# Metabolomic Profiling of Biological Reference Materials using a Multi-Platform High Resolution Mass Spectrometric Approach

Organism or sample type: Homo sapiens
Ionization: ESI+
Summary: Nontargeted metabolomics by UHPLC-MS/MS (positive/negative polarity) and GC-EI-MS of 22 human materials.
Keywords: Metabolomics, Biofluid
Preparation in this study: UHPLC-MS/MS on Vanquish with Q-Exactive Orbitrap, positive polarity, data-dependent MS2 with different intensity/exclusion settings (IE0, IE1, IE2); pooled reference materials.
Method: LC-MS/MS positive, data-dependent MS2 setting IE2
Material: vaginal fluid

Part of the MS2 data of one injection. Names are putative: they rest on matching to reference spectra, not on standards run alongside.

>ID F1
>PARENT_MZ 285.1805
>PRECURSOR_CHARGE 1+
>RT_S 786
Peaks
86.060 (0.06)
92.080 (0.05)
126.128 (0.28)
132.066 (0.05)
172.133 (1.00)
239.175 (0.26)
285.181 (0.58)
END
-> Likely formula C14H24N2O4 ([M+H]+, ion C14H25N2O4+). Class: Carboxylic acids and derivatives.
Possible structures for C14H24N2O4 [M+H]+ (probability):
CCC1CCC(NC(=O)C2CC(O)CN2)(C(=O)O)CC1 (0.06)
CCC1CCC(NC(=O)C2COCCN2)(C(=O)O)CC1 (0.03)
CCC1CCC(NC(=O)C(C)NC(C)=O)(C(=O)O)CC1 (0.03)
CCC1CCC(NC(=O)C2(N)CCOC2)(C(=O)O)CC1 (0.03)
something else (0.85)
Peak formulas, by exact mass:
m/z 86.060 C4H8NO+
m/z 126.128 C8H16N+
m/z 132.066 C5H10NO3+
m/z 172.133 C9H18NO2+
m/z 239.175 C13H23N2O2+
m/z 285.181 precursor

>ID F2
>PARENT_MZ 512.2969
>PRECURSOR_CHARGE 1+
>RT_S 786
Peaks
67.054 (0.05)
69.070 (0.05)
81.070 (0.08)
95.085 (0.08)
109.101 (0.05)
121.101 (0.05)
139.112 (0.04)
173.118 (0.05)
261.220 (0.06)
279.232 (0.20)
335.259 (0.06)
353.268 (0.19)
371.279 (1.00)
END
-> Ion formula C23H47NO9P+; adduct and structure open. Class: Glycerophospholipids.
Peak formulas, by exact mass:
m/z 67.054 C5H7+
m/z 69.070 C5H9+
m/z 81.070 C6H9+
m/z 95.085 C7H11+
m/z 109.101 C8H13+
m/z 121.101 C9H13+
m/z 139.112 C9H15O+
m/z 173.118 C9H17O3+
m/z 261.220 C18H29O+
m/z 279.232 C18H31O2+
m/z 335.259 C21H35O3+
m/z 353.268 C21H37O4+
m/z 371.279 C21H39O5+

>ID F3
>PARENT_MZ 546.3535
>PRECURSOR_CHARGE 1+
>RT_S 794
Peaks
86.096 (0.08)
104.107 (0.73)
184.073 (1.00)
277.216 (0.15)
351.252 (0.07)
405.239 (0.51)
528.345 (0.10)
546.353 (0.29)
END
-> Ion formula C26H54NNaO7P+; adduct and structure open. Class: Glycerophospholipids.
Peak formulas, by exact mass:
m/z 86.096 C5H12N+
m/z 104.107 C5H14NO+
m/z 277.216 C18H29O2+
m/z 405.239 C20H38O6P+
m/z 546.353 precursor

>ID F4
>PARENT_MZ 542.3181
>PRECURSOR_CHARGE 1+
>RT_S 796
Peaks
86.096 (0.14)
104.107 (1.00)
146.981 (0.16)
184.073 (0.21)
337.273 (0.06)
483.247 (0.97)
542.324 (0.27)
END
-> Likely formula C26H50NO7P ([M+Na]+, ion C26H50NNaO7P+). Class: Glycerophospholipids.
Peak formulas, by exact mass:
m/z 86.096 C5H12N+
m/z 104.107 C5H14NO+
m/z 146.981 C2H5NaO4P+
m/z 337.273 C21H37O3+
m/z 483.247 C23H41NaO7P+
m/z 542.324 precursor

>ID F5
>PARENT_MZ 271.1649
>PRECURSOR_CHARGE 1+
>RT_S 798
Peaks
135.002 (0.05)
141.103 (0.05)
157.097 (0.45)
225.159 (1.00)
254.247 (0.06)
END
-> Ion formula C13H23N2O4+; adduct and structure open. Class: Carboxylic acids and derivatives.
Peak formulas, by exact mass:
m/z 141.103 C7H13N2O+
m/z 157.097 C7H13N2O2+
m/z 225.159 C12H21N2O2+

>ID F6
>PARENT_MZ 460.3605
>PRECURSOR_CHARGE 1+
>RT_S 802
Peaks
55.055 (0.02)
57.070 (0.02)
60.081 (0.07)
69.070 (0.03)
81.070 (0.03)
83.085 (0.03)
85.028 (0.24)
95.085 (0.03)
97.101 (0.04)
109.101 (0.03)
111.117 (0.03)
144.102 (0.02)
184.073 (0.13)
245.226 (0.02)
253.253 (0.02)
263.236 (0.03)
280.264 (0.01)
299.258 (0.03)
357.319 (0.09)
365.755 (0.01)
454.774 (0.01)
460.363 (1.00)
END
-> CAR 18:0;O2, C25H49NO6, [M+H]+; acylcarnitine by its class-specific fragments.
Peak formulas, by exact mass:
m/z 55.055 C4H7+
m/z 57.070 C4H9+
m/z 60.081 C3H10N+
m/z 69.070 C5H9+
m/z 81.070 C6H9+
m/z 83.085 C6H11+
m/z 85.028 C4H5O2+
m/z 95.085 C7H11+
m/z 97.101 C7H13+
m/z 109.101 C8H13+
m/z 111.117 C8H15+
m/z 144.102 C7H14NO2+
m/z 184.073 C9H12O4+•
m/z 245.226 C18H29+
m/z 253.253 C17H33O+
m/z 299.258 C18H35O3+
m/z 460.363 precursor

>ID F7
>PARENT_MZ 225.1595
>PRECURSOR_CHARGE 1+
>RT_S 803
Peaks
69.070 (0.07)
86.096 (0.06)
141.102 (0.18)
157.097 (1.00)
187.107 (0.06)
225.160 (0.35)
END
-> Ion formula C12H21N2O2+; adduct and structure open. Class: Azolidines.
Peak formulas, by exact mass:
m/z 69.070 C5H9+
m/z 86.096 C5H12N+
m/z 141.102 C7H13N2O+
m/z 157.097 C7H13N2O2+
m/z 225.160 precursor

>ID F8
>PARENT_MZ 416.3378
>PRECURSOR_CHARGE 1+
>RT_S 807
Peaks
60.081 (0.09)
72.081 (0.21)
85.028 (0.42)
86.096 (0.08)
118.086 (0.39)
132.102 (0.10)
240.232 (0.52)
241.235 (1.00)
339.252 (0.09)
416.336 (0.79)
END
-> [M+H]+ of CAR 16:0;O, C23H45NO5 (rule-based lipid annotation).
Peak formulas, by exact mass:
m/z 60.081 C3H10N+
m/z 72.081 C4H10N+
m/z 85.028 C4H5O2+
m/z 86.096 C5H12N+
m/z 118.086 C5H12NO2+
m/z 132.102 C6H14NO2+
m/z 240.232 C15H30NO+
m/z 339.252 C20H35O4+
m/z 416.336 precursor

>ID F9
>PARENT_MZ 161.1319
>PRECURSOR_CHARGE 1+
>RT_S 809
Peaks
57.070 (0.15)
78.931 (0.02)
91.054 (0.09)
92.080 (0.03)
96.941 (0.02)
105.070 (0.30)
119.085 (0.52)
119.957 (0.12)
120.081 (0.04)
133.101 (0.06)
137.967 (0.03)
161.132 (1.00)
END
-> Ion formula C12H17+; adduct and structure open. Class: Benzene and substituted derivatives.
Possible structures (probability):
1-[4-(2-methylpropyl)phenyl]ethan-1-ol, CC(C)Cc1ccc(C(C)O)cc1 as [M+H-H2O]+ (0.37)
1-ethenyl-4-(2-methylpropyl)benzene, C=Cc1ccc(CC(C)C)cc1 as [M+H]+ (0.03)
something else (0.60)
Peak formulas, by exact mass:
m/z 57.070 C4H9+
m/z 91.054 C7H7+
m/z 105.070 C8H9+
m/z 119.085 C9H11+
m/z 133.101 C10H13+
m/z 161.132 precursor

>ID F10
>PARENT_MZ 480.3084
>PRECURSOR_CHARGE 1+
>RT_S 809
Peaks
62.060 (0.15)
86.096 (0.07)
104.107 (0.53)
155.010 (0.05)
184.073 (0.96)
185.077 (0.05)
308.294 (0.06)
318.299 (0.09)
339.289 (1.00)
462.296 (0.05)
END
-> Ion formula C23H47NO7P+; adduct and structure open. Class: Glycerophospholipids.
Peak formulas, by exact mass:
m/z 62.060 C2H8NO+
m/z 86.096 C5H12N+
m/z 104.107 C5H14NO+
m/z 155.010 C3H8O5P+
m/z 184.073 C5H15NO4P+
m/z 308.294 C20H38NO+
m/z 318.299 C18H40NO3+
m/z 339.289 C21H39O3+

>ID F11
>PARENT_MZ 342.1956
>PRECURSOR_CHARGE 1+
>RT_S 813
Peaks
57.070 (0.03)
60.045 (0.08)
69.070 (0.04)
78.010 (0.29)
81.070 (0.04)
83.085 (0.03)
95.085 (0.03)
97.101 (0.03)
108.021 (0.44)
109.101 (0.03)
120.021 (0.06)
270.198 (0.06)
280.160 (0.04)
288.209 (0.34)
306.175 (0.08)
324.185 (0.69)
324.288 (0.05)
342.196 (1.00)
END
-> Likely formula C16H33Cl2NO2 ([M+H]+, ion C16H34Cl2NO2+).
Peak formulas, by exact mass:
m/z 57.070 C4H9+
m/z 60.045 C2H6NO+
m/z 69.070 C5H9+
m/z 78.010 C2H5ClN+
m/z 81.070 C6H9+
m/z 83.085 C6H11+
m/z 95.085 C7H11+
m/z 97.101 C7H13+
m/z 108.021 C3H7ClNO+
m/z 109.101 C8H13+
m/z 120.021 C4H7ClNO+
m/z 270.198 C16H29ClN+
m/z 280.160 C14H28Cl2N+
m/z 288.209 C16H31ClNO+
m/z 306.175 C16H30Cl2N+
m/z 324.185 C16H32Cl2NO+
m/z 342.196 precursor

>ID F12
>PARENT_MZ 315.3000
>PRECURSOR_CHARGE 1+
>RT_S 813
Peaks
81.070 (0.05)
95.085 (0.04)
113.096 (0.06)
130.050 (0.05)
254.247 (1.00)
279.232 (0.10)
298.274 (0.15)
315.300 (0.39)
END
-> Likely formula C18H38N2O2 ([M+H]+, ion C18H39N2O2+).
Possible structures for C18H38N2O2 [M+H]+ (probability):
N-[2-(2-hydroxyethylamino)ethyl]tetradecanamide, CCCCCCCCCCCCCC(=O)NCCNCCO (0.24)
something else (0.76)
Peak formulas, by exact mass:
m/z 81.070 C6H9+
m/z 95.085 C7H11+
m/z 113.096 C7H13O+
m/z 254.247 C16H32NO+
m/z 298.274 C18H36NO2+
m/z 315.300 precursor

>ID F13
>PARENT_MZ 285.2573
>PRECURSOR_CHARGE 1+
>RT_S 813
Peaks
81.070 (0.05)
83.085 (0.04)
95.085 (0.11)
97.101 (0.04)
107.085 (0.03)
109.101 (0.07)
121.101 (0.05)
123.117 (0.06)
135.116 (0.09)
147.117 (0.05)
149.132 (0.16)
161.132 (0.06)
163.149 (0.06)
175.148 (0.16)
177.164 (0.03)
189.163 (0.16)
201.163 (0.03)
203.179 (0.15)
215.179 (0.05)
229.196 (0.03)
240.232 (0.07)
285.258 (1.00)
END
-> Ion formula C21H33+; adduct and structure open. Class: Steroids and steroid derivatives.
Possible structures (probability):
pregnanediol, CC(O)C1CCC2C3CCC4CC(O)CCC4(C)C3CCC12C as [M+H-2H2O]+ (0.33)
5alpha-pregnene-3beta-ol, C=CC1CCC2C3CCC4CC(O)CCC4(C)C3CCC12C as [M+H-H2O]+ (0.04)
something else (0.63)
Peak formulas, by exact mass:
m/z 81.070 C6H9+
m/z 83.085 C6H11+
m/z 95.085 C7H11+
m/z 97.101 C7H13+
m/z 107.085 C8H11+
m/z 109.101 C8H13+
m/z 121.101 C9H13+
m/z 123.117 C9H15+
m/z 135.116 C10H15+
m/z 147.117 C11H15+
m/z 149.132 C11H17+
m/z 161.132 C12H17+
m/z 163.149 C12H19+
m/z 175.148 C13H19+
m/z 177.164 C13H21+
m/z 189.163 C14H21+
m/z 201.163 C15H21+
m/z 203.179 C15H23+
m/z 215.179 C16H23+
m/z 229.196 C17H25+
m/z 285.258 precursor

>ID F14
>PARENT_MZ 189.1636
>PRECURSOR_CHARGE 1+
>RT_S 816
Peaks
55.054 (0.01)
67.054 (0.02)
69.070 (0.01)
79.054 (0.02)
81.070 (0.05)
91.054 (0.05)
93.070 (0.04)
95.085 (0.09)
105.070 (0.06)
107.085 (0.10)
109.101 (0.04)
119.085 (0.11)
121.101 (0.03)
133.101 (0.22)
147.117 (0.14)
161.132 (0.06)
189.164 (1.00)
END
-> Ion formula C14H21+; adduct and structure open.
Peak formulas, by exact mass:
m/z 55.054 C4H7+
m/z 67.054 C5H7+
m/z 69.070 C5H9+
m/z 79.054 C6H7+
m/z 81.070 C6H9+
m/z 91.054 C7H7+
m/z 93.070 C7H9+
m/z 95.085 C7H11+
m/z 105.070 C8H9+
m/z 107.085 C8H11+
m/z 109.101 C8H13+
m/z 119.085 C9H11+
m/z 121.101 C9H13+
m/z 133.101 C10H13+
m/z 147.117 C11H15+
m/z 161.132 C12H17+
m/z 189.164 precursor

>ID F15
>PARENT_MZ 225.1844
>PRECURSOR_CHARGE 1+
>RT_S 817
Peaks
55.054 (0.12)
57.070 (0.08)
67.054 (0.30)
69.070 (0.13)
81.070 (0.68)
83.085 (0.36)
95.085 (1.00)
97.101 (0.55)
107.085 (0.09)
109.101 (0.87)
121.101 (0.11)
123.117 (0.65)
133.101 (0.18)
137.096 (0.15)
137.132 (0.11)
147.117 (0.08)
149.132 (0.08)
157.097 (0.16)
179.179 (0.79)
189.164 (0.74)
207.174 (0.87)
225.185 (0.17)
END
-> Ion formula C14H25O2+; adduct and structure open.
Peak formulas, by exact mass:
m/z 55.054 C4H7+
m/z 57.070 C4H9+
m/z 67.054 C5H7+
m/z 69.070 C5H9+
m/z 81.070 C6H9+
m/z 83.085 C6H11+
m/z 95.085 C7H11+
m/z 97.101 C7H13+
m/z 107.085 C8H11+
m/z 109.101 C8H13+
m/z 121.101 C9H13+
m/z 123.117 C9H15+
m/z 137.096 C9H13O+
m/z 137.132 C10H17+
m/z 147.117 C11H15+
m/z 149.132 C11H17+
m/z 179.179 C13H23+
m/z 189.164 C14H21+
m/z 207.174 C14H23O+
m/z 225.185 precursor

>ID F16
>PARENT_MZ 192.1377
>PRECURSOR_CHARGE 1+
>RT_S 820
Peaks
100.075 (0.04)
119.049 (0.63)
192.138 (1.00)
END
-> Ion formula C12H18NO+; adduct and structure open. Class: Benzene and substituted derivatives.
Peak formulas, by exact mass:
m/z 100.075 C5H10NO+
m/z 119.049 C8H7O+
m/z 192.138 precursor

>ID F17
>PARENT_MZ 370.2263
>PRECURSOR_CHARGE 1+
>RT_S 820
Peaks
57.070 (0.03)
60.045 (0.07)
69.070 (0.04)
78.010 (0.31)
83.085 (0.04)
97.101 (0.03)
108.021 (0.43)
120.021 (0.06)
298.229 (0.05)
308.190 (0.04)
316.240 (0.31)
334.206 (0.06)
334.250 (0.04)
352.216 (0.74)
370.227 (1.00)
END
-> Likely formula C18H37Cl2NO2 ([M+H]+, ion C18H38Cl2NO2+).
Peak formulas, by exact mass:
m/z 57.070 C4H9+
m/z 60.045 C2H6NO+
m/z 69.070 C5H9+
m/z 78.010 C2H5ClN+
m/z 83.085 C6H11+
m/z 97.101 C7H13+
m/z 108.021 C3H7ClNO+
m/z 120.021 C4H7ClNO+
m/z 298.229 C18H33ClN+
m/z 308.190 C16H32Cl2N+
m/z 316.240 C18H35ClNO+
m/z 334.206 C18H34Cl2N+
m/z 334.250 C18H37ClNO2+
m/z 352.216 C18H36Cl2NO+
m/z 370.227 precursor

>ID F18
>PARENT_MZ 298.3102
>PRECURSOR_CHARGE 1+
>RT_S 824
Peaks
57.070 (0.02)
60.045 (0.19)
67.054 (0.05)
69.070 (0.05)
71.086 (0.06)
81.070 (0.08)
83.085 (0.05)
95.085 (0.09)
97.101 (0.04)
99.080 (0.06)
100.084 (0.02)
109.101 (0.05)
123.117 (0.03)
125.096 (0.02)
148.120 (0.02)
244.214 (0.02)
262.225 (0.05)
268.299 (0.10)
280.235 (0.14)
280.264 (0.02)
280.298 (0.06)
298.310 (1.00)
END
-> Ion formula C19H40NO+; adduct and structure open.
Peak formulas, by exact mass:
m/z 57.070 C4H9+
m/z 60.045 C2H6NO+
m/z 67.054 C5H7+
m/z 69.070 C5H9+
m/z 71.086 C5H11+
m/z 81.070 C6H9+
m/z 83.085 C6H11+
m/z 95.085 C7H11+
m/z 97.101 C7H13+
m/z 99.080 C6H11O+
m/z 109.101 C8H13+
m/z 123.117 C9H15+
m/z 125.096 C8H13O+
m/z 268.299 C18H38N+
m/z 298.310 precursor

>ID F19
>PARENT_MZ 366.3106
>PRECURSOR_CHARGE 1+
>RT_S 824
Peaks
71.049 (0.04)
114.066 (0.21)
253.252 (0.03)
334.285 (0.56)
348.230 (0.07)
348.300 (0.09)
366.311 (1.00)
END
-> Best ion formula, uncertain: C21H40N3O2+.
Peak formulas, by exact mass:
m/z 71.049 C4H7O+
m/z 114.066 C4H8N3O+
m/z 253.252 C17H33O+
m/z 334.285 C20H36N3O+
m/z 348.300 C21H38N3O+
m/z 366.311 precursor

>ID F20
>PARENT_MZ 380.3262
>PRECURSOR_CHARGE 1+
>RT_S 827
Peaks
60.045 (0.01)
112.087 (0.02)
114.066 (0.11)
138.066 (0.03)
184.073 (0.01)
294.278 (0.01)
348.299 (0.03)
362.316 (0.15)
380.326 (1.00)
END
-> Likely formula C22H41N3O2 ([M+H]+, ion C22H42N3O2+).
Peak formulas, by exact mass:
m/z 60.045 C2H6NO+
m/z 112.087 C5H10N3+
m/z 114.066 C4H8N3O+
m/z 138.066 C6H8N3O+
m/z 294.278 C19H36NO+
m/z 348.299 C21H38N3O+
m/z 362.316 C22H40N3O+
m/z 380.326 precursor

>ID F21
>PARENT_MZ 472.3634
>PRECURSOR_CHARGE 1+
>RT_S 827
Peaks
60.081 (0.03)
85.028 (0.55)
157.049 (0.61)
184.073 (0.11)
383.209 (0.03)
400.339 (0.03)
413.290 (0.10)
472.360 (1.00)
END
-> Fragments are those of a acylcarnitine. Mass fits CAR 19:1;O2, C26H49NO6, as [M+H]+.
Peak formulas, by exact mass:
m/z 60.081 C3H10N+
m/z 85.028 C4H5O2+
m/z 157.049 C7H9O4+
m/z 184.073 C9H12O4+•
m/z 413.290 C23H41O6+
m/z 472.360 precursor

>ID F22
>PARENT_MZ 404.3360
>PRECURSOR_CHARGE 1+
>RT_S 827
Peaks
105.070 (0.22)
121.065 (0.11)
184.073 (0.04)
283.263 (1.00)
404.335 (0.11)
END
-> Best ion formula, uncertain: C22H46NO5+. This ion alone may not settle the call.
Peak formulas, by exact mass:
m/z 105.070 C8H9+
m/z 121.065 C8H9O+
m/z 283.263 C18H35O2+
m/z 404.335 precursor

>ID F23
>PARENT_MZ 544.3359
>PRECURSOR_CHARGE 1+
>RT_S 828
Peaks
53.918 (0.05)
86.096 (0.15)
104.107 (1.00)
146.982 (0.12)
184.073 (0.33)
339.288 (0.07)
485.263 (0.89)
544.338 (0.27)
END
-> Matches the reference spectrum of LPC 18:1: C26H52NO7P, ion [M+Na]+. Compound class: lysophosphatidylcholine.
Peak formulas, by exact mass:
m/z 86.096 C5H12N+
m/z 104.107 C5H14NO+
m/z 146.982 C2H5NaO4P+
m/z 339.288 C21H39O3+
m/z 485.263 C23H43NaO7P+
m/z 544.338 precursor

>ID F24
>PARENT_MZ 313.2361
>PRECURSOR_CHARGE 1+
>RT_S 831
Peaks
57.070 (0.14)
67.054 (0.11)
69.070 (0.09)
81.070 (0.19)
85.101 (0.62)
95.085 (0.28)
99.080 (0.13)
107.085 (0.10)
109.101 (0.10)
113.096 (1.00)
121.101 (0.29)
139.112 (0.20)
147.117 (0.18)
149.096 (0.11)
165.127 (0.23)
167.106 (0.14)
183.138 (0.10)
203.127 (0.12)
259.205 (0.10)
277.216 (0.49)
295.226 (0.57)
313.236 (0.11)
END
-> Ion formula C18H33O4+; adduct and structure open.
Possible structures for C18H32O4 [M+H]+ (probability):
10,12-dioxooctadecanoic acid, CCCCCCC(=O)CC(=O)CCCCCCCCC(=O)O (0.13)
something else (0.87)
Peak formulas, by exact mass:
m/z 57.070 C4H9+
m/z 67.054 C5H7+
m/z 69.070 C5H9+
m/z 81.070 C6H9+
m/z 85.101 C6H13+
m/z 95.085 C7H11+
m/z 99.080 C6H11O+
m/z 107.085 C8H11+
m/z 109.101 C8H13+
m/z 113.096 C7H13O+
m/z 121.101 C9H13+
m/z 139.112 C9H15O+
m/z 147.117 C11H15+
m/z 149.096 C10H13O+
m/z 165.127 C11H17O+
m/z 167.106 C10H15O2+
m/z 183.138 C11H19O2+
m/z 203.127 C10H19O4+
m/z 259.205 C18H27O+
m/z 277.216 C18H29O2+
m/z 295.226 C18H31O3+
m/z 313.236 precursor

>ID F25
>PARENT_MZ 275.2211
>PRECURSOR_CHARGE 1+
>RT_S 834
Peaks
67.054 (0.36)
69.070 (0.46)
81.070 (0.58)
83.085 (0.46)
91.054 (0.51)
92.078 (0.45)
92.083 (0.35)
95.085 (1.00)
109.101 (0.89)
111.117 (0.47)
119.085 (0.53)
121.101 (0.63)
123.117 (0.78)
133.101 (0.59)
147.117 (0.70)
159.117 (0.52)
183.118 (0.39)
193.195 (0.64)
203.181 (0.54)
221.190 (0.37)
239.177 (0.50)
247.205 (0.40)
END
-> Likely formula C15H30O4 ([M+H]+, ion C15H31O4+).
Possible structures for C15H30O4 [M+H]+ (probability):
2,15-dihydroxy-pentadecylic acid, O=C(O)C(O)CCCCCCCCCCCCCO (0.19)
something else (0.81)
Peak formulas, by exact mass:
m/z 67.054 C5H7+
m/z 69.070 C5H9+
m/z 81.070 C6H9+
m/z 83.085 C6H11+
m/z 91.054 C7H7+
m/z 95.085 C7H11+
m/z 109.101 C8H13+
m/z 111.117 C8H15+
m/z 119.085 C9H11+
m/z 121.101 C9H13+
m/z 123.117 C9H15+
m/z 133.101 C10H13+
m/z 147.117 C11H15+
m/z 159.117 C12H15+
m/z 193.195 C14H25+
m/z 221.190 C15H25O+
